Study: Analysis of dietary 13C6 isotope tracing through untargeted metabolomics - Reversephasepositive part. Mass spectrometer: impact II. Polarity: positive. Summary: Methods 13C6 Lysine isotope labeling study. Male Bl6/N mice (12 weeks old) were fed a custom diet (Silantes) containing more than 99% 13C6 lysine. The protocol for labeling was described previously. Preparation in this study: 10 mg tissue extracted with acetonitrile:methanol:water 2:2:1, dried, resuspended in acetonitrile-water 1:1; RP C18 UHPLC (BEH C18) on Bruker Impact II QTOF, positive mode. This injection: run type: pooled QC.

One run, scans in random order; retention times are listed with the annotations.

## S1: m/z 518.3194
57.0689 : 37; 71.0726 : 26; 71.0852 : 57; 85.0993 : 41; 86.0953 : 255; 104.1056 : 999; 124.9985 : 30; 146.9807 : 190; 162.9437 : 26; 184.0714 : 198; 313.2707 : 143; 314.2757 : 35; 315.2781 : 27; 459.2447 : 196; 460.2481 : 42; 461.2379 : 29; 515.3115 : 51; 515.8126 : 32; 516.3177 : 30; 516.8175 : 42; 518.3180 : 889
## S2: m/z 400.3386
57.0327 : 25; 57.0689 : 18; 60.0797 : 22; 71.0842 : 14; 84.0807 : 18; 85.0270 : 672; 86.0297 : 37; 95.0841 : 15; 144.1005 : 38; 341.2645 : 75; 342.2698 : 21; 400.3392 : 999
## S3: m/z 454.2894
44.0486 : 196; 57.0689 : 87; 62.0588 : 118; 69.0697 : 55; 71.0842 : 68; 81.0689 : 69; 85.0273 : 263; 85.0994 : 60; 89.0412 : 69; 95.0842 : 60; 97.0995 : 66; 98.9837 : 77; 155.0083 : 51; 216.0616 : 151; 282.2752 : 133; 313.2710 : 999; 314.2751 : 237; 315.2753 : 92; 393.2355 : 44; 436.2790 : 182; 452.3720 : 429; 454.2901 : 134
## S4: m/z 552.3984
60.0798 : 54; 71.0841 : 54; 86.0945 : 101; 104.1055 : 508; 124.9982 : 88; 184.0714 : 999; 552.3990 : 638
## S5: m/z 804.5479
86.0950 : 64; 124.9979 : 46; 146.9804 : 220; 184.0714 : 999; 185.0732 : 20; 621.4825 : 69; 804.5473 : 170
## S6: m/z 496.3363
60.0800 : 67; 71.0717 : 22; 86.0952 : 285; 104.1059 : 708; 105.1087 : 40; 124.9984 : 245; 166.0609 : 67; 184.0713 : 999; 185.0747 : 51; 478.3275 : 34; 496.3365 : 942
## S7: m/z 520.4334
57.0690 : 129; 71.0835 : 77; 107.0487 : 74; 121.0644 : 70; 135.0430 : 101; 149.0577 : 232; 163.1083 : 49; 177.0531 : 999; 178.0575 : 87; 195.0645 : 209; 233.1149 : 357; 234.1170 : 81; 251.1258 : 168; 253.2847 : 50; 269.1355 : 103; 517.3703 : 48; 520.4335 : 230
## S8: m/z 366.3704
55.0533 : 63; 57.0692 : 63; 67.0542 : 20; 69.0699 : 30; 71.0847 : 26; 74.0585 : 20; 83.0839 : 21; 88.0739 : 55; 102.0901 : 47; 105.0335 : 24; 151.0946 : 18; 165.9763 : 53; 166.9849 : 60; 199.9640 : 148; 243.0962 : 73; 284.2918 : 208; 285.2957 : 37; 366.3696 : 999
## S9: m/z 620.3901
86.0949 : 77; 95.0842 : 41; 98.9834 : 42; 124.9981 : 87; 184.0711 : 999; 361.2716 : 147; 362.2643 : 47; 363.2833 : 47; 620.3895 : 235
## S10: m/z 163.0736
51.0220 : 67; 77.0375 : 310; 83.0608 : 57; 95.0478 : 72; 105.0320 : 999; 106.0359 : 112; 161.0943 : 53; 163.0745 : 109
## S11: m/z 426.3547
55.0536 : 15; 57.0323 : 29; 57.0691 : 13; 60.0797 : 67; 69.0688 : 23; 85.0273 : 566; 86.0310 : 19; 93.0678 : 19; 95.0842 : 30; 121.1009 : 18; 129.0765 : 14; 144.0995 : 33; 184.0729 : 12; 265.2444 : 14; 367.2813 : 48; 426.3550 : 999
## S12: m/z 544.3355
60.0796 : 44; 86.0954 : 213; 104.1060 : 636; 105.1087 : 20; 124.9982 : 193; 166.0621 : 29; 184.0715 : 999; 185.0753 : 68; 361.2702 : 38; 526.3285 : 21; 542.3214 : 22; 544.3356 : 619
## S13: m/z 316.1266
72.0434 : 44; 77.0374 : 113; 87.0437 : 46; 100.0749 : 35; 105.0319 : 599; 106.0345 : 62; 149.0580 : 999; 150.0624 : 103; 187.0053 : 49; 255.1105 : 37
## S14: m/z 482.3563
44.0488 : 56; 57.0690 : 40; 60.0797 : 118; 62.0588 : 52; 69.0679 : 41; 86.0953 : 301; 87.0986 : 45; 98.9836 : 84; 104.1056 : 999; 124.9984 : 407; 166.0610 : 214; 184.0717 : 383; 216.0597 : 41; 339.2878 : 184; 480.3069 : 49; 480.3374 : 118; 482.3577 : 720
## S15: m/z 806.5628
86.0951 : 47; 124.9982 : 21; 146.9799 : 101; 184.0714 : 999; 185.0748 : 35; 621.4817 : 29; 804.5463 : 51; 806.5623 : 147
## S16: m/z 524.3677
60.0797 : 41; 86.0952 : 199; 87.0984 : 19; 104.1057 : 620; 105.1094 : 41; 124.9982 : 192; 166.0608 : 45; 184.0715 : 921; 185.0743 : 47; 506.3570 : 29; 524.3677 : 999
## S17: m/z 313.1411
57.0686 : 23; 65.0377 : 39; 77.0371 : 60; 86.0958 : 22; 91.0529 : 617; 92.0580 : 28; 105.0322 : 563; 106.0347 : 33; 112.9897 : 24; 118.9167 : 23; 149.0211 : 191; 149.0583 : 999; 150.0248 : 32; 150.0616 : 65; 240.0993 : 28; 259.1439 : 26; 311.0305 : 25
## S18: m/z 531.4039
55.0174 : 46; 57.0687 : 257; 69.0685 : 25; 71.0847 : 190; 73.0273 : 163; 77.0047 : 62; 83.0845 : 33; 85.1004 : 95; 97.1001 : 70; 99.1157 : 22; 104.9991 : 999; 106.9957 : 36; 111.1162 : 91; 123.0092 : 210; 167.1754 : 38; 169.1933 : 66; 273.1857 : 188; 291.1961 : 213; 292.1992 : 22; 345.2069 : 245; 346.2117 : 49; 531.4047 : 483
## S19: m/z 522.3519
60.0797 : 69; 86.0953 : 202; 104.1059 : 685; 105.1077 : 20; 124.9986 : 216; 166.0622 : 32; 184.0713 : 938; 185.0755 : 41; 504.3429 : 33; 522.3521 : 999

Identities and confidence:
S1 (518.3194): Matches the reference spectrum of LPC 16:0: C24H50NO7P, ion [M+Na]+. Class: lysophosphatidylcholine. Retention time: 8.67 min.
Fragment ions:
  m/z 57.0689 C4H9+
  m/z 71.0852 C5H11+
  m/z 86.0953 C5H12N+
  m/z 104.1056 C5H14NO+
  m/z 146.9807 C2H5NaO4P+
  m/z 313.2707 C19H37O3+
  m/z 459.2447 C21H41NaO7P+
  m/z 518.3180 C24H50NNaO7P+ precursor
S2 (400.3386): Composition C23H46NO4+; not identified further. Likely class: Fatty Acyls. Retention time: 8.38 min.
Fragment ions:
  m/z 85.0270 C4H5O2+
  m/z 144.1005 C7H14NO2+
  m/z 341.2645 C20H37O4+
  m/z 400.3392 C23H46NO4+ precursor
S3 (454.2894): Lipid: LPE 16:0 (C21H44NO7P, [M+H]+). Retention time: 8.63 min.
Fragment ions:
  m/z 44.0486 C2H6N+
  m/z 57.0689 C4H9+
  m/z 62.0588 C2H8NO+
  m/z 69.0697 C5H9+
  m/z 71.0842 C5H11+
  m/z 81.0689 C6H9+
  m/z 85.0273 C4H5O2+
  m/z 85.0994 C6H13+
  m/z 95.0842 C7H11+
  m/z 97.0995 C7H13+
  m/z 98.9837 H4O4P+
  m/z 155.0083 C3H8O5P+
  m/z 216.0616 C5H15NO6P+
  m/z 282.2752 C18H36NO+
  m/z 313.2710 C19H37O3+
  m/z 393.2355 C19H38O6P+
  m/z 436.2790 C21H43NO6P+
  m/z 454.2901 C21H45NO7P+ precursor
S4 (552.3984): lysophosphatidylcholine; LPC 20:0; C28H58NO7P; [M+H]+. Retention time: 10.21 min.
Fragment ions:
  m/z 60.0798 C3H10N+
  m/z 71.0841 C5H11+
  m/z 104.1055 C5H14NO+
  m/z 124.9982 C2H6O4P+
  m/z 184.0714 C5H15NO4P+
  m/z 552.3990 C28H59NO7P+ precursor
S5 (804.5479): Lipid PC 38:7 (C46H78NO8P, [M+H]+); chains and positions are not fixed. Retention time: 12.89 min.
Fragment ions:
  m/z 86.0950 C5H12N+
  m/z 124.9979 C2H6O4P+
  m/z 184.0714 C5H15NO4P+
  m/z 621.4825 C41H65O4+
  m/z 804.5473 C46H79NO8P+ precursor
S6 (496.3363): lysophosphatidylcholine; LPC 16:0; C24H50NO7P; [M+H]+. Retention time: 8.69 min.
Fragment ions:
  m/z 60.0800 C3H10N+
  m/z 86.0952 C5H12N+
  m/z 104.1059 C5H14NO+
  m/z 124.9984 C2H6O4P+
  m/z 166.0609 C5H13NO3P+
  m/z 184.0713 C5H15NO4P+
  m/z 496.3365 C24H51NO7P+ precursor
S7 (520.4334): C32H58NO4+; most likely C32H54O4 as [M+NH4]+. No structure assigned. (p = 0.94). Retention time: 12.35 min.
Fragment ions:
  m/z 57.0690 C4H9+
  m/z 107.0487 C7H7O+
  m/z 121.0644 C8H9O+
  m/z 135.0430 C8H7O2+
  m/z 149.0577 C9H9O2+
  m/z 177.0531 C10H9O3+
  m/z 233.1149 C14H17O3+
  m/z 251.1258 C14H19O4+
  m/z 520.4335 C32H58NO4+ precursor
S8 (366.3704): Composition C24H48NO+; not identified further. (p = 0.91). Retention time: 11.48 min.
Fragment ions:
  m/z 55.0533 C4H7+
  m/z 57.0692 C4H9+
  m/z 67.0542 C5H7+
  m/z 69.0699 C5H9+
  m/z 71.0847 C5H11+
  m/z 74.0585 C3H8NO+
  m/z 83.0839 C6H11+
  m/z 88.0739 C4H10NO+
  m/z 102.0901 C5H12NO+
  m/z 284.2918 C18H38NO+
  m/z 366.3696 C24H48NO+ precursor
S9 (620.3901): Composition C31H59NO9P+; not identified further. (p = 0.98). Retention time: 9.28 min.
Fragment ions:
  m/z 86.0949 C5H12N+
  m/z 95.0842 C7H11+
  m/z 98.9834 H4O4P+
  m/z 124.9981 C2H6O4P+
  m/z 184.0711 C5H15NO4P+
  m/z 362.2643 C22H36NO3+
  m/z 620.3895 C31H59NO9P+ precursor
S10 (163.0736): Composition C10H11O2+; not identified further. May be an in-source fragment. (p = 1.00). Retention time: 8.51 min.
Fragment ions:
  m/z 51.0220 C4H3+
  m/z 77.0375 C6H5+
  m/z 95.0478 C6H7O+
  m/z 105.0320 C7H5O+
  m/z 163.0745 C10H11O2+ precursor
S11 (426.3547): Composition C25H48NO4+; not identified further. Likely class: Fatty Acyls. (p = 1.00). Retention time: 8.48 min.
Fragment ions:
  m/z 57.0323 C3H5O+
  m/z 60.0797 C3H10N+
  m/z 69.0688 C5H9+
  m/z 85.0273 C4H5O2+
  m/z 95.0842 C7H11+
  m/z 144.0995 C7H14NO2+
  m/z 367.2813 C22H39O4+
  m/z 426.3550 C25H48NO4+ precursor
S12 (544.3355): Level 3: LPC 20:4 | C28H50NO7P | [M+H]+. Retention time: 8.38 min.
Fragment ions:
  m/z 60.0796 C3H10N+
  m/z 86.0954 C5H12N+
  m/z 104.1060 C5H14NO+
  m/z 124.9982 C2H6O4P+
  m/z 184.0715 C5H15NO4P+
  m/z 544.3356 C28H51NO7P+ precursor
S13 (316.1266): Formula only (level 4): C16H17N3O4, [M+H]+. Retention time: 12.93 min.
Fragment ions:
  m/z 72.0434 C3H6NO+
  m/z 77.0374 C6H5+
  m/z 87.0437 C4H7O2+
  m/z 105.0319 C7H5O+
  m/z 149.0580 C9H9O2+
S14 (482.3563): Tentative: LPC O-16:0 (C24H52NO6P, [M+H]+). (ether lysophosphatidylcholine). Retention time: 8.89 min.
Fragment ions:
  m/z 86.0953 C5H12N+
  m/z 98.9836 H4O4P+
  m/z 104.1056 C5H14NO+
  m/z 124.9984 C2H6O4P+
  m/z 166.0610 C5H13NO3P+
  m/z 184.0717 C5H15NO4P+
  m/z 482.3577 C24H53NO6P+ precursor
S15 (806.5628): C46H81NO8P+; most likely C46H80NO8P as [M+H]+. No structure assigned. Likely class: Glycerophospholipids. Retention time: 14.56 min.
Fragment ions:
  m/z 86.0951 C5H12N+
  m/z 184.0714 C5H15NO4P+
  m/z 806.5623 C46H81NO8P+ precursor
S16 (524.3677): Lipid: LPC 18:0 (C26H54NO7P, [M+H]+). Retention time: 9.50 min.
Fragment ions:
  m/z 60.0797 C3H10N+
  m/z 86.0952 C5H12N+
  m/z 104.1057 C5H14NO+
  m/z 124.9982 C2H6O4P+
  m/z 166.0608 C5H13NO3P+
  m/z 184.0715 C5H15NO4P+
  m/z 524.3677 C26H55NO7P+ precursor
S17 (313.1411): C19H21O4+; most likely C19H20O4 as [M+H]+. No structure assigned. Retention time: 8.68 min.
Fragment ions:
  m/z 77.0371 C6H5+
  m/z 91.0529 C7H7+
  m/z 105.0322 C7H5O+
  m/z 149.0211 C8H5O3+
  m/z 149.0583 C9H9O2+
Ranked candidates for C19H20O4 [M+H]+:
  Neopentyl glycol dibenzoate, CC(C)(COC(=O)c1ccccc1)COC(=O)c1ccccc1 19%
  Benzyl butyl phthalate, CCCCOC(=O)c1ccccc1C(=O)OCc1ccccc1 9%
  none of these 72%
S18 (531.4039): Level 2: C30H58O5S | [M+H]+ | CCCCCCCCCCCCOC(=O)CCSCCC(=O)OCCCCCCC(O)CCCCC The spectrum does not place double bonds or branches. Retention time: 11.84 min.
Fragment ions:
  m/z 71.0847 C5H11+
  m/z 73.0273 C3H5O2+
  m/z 77.0047 C2H5OS+
  m/z 83.0845 C6H11+
  m/z 85.1004 C6H13+
  m/z 97.1001 C7H13+
  m/z 99.1157 C7H15+
  m/z 104.9991 C3H5O2S+
  m/z 111.1162 C8H15+
  m/z 123.0092 C3H7O3S+
  m/z 169.1933 C12H25+
  m/z 273.1857 C15H29O2S+
  m/z 291.1961 C15H31O3S+
  m/z 345.2069 C18H33O4S+
  m/z 531.4047 C30H59O5S+ precursor
S19 (522.3519): [M+H]+ of LPC 18:1, C26H52NO7P (rule-based lipid annotation). Retention time: 8.88 min.
Fragment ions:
  m/z 60.0797 C3H10N+
  m/z 86.0953 C5H12N+
  m/z 104.1059 C5H14NO+
  m/z 124.9986 C2H6O4P+
  m/z 184.0713 C5H15NO4P+
  m/z 522.3521 C26H53NO7P+ precursor
